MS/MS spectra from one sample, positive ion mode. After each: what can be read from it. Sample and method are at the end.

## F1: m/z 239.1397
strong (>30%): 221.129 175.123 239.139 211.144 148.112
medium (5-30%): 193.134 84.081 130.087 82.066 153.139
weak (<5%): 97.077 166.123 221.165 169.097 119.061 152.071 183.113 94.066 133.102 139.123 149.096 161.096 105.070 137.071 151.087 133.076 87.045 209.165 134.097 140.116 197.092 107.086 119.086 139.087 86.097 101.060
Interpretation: Ion formula probably C12H19N2O3+. RT 196 s.

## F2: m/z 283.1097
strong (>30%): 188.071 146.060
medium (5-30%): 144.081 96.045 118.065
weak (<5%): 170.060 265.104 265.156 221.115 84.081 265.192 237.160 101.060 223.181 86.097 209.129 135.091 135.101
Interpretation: Composition C16H15N2O3+; not identified further. RT 195 s.
Chance of each structure for C16H15N2O3 [M]+: 0.23 O=C(O)C(Cc1c[nH]c2ccccc12)[n+]1cccc(O)c1 (in silico); 0.77 other

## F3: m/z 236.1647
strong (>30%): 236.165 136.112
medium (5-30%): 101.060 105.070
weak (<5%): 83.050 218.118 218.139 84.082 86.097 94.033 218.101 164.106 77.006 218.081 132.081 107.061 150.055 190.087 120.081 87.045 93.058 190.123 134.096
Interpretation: Composition C14H22NO2+; not identified further. RT 189 s.

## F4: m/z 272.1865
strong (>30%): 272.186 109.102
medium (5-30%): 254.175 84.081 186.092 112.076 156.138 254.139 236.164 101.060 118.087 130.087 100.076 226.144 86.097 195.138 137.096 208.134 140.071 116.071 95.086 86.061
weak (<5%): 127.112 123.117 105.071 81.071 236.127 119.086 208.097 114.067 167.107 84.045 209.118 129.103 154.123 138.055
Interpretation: Ion formula probably C14H26NO4+. RT 190 s.

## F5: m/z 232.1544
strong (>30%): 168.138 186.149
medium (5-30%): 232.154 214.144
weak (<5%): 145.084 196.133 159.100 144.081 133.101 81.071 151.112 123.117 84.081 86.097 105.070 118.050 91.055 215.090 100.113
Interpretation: Composition C11H22NO4+; not identified further. Likely class: Carboxylic acids and derivatives. RT 198 s.

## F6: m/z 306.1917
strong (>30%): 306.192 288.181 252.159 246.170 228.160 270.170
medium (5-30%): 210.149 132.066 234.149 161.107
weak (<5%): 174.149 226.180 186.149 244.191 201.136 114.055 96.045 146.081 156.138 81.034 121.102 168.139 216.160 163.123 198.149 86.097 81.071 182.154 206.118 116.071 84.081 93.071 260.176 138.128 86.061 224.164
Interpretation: Ion C14H28NO6+, likely [M+H]+ of C14H27NO6; structure open. RT 191 s.

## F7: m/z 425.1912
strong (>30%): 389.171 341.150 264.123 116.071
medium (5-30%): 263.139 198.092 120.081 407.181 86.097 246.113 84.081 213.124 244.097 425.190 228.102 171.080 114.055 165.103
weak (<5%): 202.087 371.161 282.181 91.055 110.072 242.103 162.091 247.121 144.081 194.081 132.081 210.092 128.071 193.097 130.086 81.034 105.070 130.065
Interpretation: Ion C20H29N2O8+, likely [M+H]+ of C20H28N2O8; structure open. RT 197 s.
Chance of each structure for C20H28N2O8 [M+H]+: 0.13 O=C(CNC(Cc1ccccc1)C(=O)N1CCCC1C(=O)O)C(O)C(O)C(O)CO (in silico); 0.04 O=C(O)C1CCCN1C(=O)C(Cc1ccccc1)NCC1(O)OC(CO)C(O)C1O (in silico); 0.83 other

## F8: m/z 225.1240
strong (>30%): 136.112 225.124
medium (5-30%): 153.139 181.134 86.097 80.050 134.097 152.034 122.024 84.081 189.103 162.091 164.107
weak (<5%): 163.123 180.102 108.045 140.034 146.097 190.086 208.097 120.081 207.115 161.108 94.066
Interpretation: Ion C11H17N2O3+, likely [M+H]+ of C11H16N2O3; structure open. RT 188 s.
Chance of each structure for C11H16N2O3 [M+H]+: 0.12 NCCCCCn1c(C=O)ccc1C(=O)O (in silico); 0.88 other

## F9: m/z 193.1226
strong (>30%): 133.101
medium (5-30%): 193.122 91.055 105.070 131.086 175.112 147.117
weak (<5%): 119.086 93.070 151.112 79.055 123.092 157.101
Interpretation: Composition C12H17O2+; not identified further. May be an in-source fragment. RT 194 s.

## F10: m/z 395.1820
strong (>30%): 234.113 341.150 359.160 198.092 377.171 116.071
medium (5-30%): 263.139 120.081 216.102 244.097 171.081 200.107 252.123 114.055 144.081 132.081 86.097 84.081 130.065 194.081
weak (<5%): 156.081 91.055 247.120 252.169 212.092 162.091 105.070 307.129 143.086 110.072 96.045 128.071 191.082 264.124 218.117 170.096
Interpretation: Ion C19H27N2O7+, likely [M+H]+ of C19H26N2O7; structure open. RT 191 s.

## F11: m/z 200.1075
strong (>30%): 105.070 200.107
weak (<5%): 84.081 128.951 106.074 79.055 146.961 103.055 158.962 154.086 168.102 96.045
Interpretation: Composition C13H14NO+; not identified further. RT 190 s.
Chance of each structure for C13H14NO [M]+: 0.15 1-(2-phenylethyl)pyridin-1-ium-3-ol, Oc1ccc[n+](CCc2ccccc2)c1; 0.14 1-[(3-methylphenyl)methyl]pyridin-1-ium-3-ol, Cc1cccc(C[n+]2cccc(O)c2)c1; 0.04 1-[(2-methylphenyl)methyl]pyridin-1-ium-3-ol, Cc1ccccc1C[n+]1cccc(O)c1; 0.67 other

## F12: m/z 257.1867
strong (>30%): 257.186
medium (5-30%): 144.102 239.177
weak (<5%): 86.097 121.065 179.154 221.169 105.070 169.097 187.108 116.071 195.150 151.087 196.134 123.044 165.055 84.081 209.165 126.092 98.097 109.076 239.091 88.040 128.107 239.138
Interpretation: C13H25N2O3+ fits the precursor and fragments; [M+H]+ of C13H24N2O3. Structure not assigned. RT 189 s.

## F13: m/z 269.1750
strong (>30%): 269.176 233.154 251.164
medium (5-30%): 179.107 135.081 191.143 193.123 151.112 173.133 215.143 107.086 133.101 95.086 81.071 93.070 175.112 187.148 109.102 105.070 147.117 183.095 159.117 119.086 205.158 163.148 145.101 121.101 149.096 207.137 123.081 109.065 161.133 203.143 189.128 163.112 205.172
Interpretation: Ion C15H25O4+, likely [M+H]+ of C15H24O4; structure open. RT 197 s.
Chance of each structure for C15H24O4 [M+H]+: 0.07 Deoxydihydro-artemisinin, CC1CCC2C(C)C(O)OC3OC4(C)CCC1C32O4; 0.03 CC1CCC2C(C)COC3OC4(C)CCC1C32OO4; 0.90 other

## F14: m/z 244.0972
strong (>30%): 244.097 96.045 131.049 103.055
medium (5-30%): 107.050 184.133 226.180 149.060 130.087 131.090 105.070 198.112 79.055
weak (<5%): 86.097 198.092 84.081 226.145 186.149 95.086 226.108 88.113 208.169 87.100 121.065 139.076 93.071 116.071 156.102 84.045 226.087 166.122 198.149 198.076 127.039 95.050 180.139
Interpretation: Composition C14H14NO3+; not identified further. RT 192 s.
Chance of each structure for C14H14NO3 [M]+: 0.30 2-(3-hydroxypyridin-1-ium-1-yl)-3-phenylpropanoate, O=C(O)C(Cc1ccccc1)[n+]1cccc(O)c1; 0.70 other

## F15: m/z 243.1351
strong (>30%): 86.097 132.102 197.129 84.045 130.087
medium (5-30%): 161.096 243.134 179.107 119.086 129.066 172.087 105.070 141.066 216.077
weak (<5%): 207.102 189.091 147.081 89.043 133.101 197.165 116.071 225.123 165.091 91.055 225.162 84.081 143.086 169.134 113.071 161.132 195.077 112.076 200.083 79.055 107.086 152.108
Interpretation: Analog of Pyroglutamylvaline (CC(C)C(NC(=O)C1CCC(=O)N1)C(=O)O); mass difference +14.0157, +CH2. 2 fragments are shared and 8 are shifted. Ion C11H19N2O4+, neutral C11H18N2O4. Probably one more CH2 (methylated form or homolog); the site is not known. The scaffold is a hypothesis. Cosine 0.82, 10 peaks. RT 197 s.

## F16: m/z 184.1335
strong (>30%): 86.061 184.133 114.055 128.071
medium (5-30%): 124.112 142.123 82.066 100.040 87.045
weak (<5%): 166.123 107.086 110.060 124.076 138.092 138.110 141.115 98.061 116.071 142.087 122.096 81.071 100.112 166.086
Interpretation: Composition C10H18NO2+; not identified further. RT 190 s.

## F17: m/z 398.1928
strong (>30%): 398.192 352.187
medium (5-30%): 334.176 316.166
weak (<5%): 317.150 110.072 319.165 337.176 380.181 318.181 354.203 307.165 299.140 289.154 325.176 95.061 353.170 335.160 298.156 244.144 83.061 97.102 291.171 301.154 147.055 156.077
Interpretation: Ion formula probably C18H28N3O7+. RT 191 s.

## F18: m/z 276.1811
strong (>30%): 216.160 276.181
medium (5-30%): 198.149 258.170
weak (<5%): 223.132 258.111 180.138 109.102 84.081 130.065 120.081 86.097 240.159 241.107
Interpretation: Ion C13H26NO5+, likely [M+H]+ of C13H25NO5; structure open. RT 190 s.

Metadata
Source: Mus musculus
Acquired on: Q Exactive
Study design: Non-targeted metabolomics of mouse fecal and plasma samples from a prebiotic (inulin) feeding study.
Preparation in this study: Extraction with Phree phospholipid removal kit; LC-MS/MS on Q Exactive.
This injection: extract: Phree phospholipid removal kit; treatment: inulin prebiotic; material: feces
Dataset: Plasma and Fecal Samples
MassIVE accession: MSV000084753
